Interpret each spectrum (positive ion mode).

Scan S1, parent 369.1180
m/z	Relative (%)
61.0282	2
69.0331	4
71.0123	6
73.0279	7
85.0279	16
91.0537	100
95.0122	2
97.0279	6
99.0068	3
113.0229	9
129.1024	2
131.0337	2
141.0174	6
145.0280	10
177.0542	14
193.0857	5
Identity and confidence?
Ion formula C17H21O9+; adduct and structure open. Class: Organooxygen compounds. (p = 0.96). Retention time: 249 s.
Peak formulas, by exact mass: 69.0331: C4H5O+; 71.0123: C3H3O2+; 73.0279: C3H5O2+; 85.0279: C4H5O2+; 91.0537: C7H7+; 97.0279: C5H5O2+; 113.0229: C5H5O3+; 141.0174: C6H5O4+; 145.0280: C9H5O2+; 177.0542: C10H9O3+ (loss of C7H12O6); 193.0857: C11H13O3+ (loss of C6H8O6)

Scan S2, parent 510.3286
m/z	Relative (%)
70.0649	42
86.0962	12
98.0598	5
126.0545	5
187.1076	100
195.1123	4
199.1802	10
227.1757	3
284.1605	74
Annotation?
Ion C25H44N5O6+, likely [M+H]+ of C25H43N5O6; structure open. (p = 0.98). Retention time: 249 s.
Candidates for C25H43N5O6 [M+H]+, with the chance of each: 0.04 CCC(C)C(N)C(=O)NC(C(=O)N1CCCC1C(=O)N1CCCC1C(=O)NC(C)C(=O)O)C(C)CC (in silico); 0.04 CC(C)CC(N)C(=O)NC(CC(C)C)C(=O)N1CCCC1C(=O)N1CCCC1C(=O)NC(C)C(=O)O (in silico); 0.04 CCC(C)C(NC(=O)C(N)CC(C)C)C(=O)N1CCCC1C(=O)N1CCCC1C(=O)NC(C)C(=O)O (in silico); 0.88 not listed
Peak formulas, by exact mass: 70.0649: C4H8N+; 86.0962: C5H12N+; 98.0598: C5H8NO+; 126.0545: C6H8NO2+; 187.1076: C8H15N2O3+; 195.1123: C10H15N2O2+; 199.1802: C11H23N2O+; 284.1605: C13H22N3O4+

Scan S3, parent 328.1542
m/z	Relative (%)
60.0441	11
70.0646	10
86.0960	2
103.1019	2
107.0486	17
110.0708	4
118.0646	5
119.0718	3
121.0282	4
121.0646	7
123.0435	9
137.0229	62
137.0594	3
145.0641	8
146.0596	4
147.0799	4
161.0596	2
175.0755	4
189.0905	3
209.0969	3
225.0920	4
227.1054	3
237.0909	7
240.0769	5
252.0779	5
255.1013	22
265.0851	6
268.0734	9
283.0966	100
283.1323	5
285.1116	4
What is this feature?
Ion formula C19H22NO4+; adduct and structure open. (p = 0.99). Retention time: 252 s.
Peak formulas, by exact mass: 60.0441: C2H6NO+; 70.0646: C4H8N+; 107.0486: C7H7O+; 118.0646: C8H8N+; 121.0282: C7H5O2+; 121.0646: C8H9O+; 123.0435: C7H7O2+; 137.0229: C7H5O3+ (loss of C12H17NO); 145.0641: C10H9O+ (loss of C9H13NO3); 237.0909: C16H13O2+ (loss of C3H9NO2); 255.1013: C16H15O3+ (loss of C3H7NO); 265.0851: C17H13O3+ (loss of C2H9NO); 283.0966: C17H15O4+ (loss of C2H7N); 283.1323: C18H19O3+ (loss of CH3NO); 285.1116: C17H17O4+ (loss of C2H5N)

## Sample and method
Organism or sample type: Piper fimbriulatum
Preparation in this study: Plant extracts analysed by untargeted LC-MS/MS on an Orbitrap ID-X; injection volume 1 uL for samples, 10 uL for blanks.
This injection: method: Orbitrap ID-X, LC-MS/MS
Project: MZmine-GNPS FBMN-IIMN Workshop Prague 2021 Raw and Processeed Data
Keywords: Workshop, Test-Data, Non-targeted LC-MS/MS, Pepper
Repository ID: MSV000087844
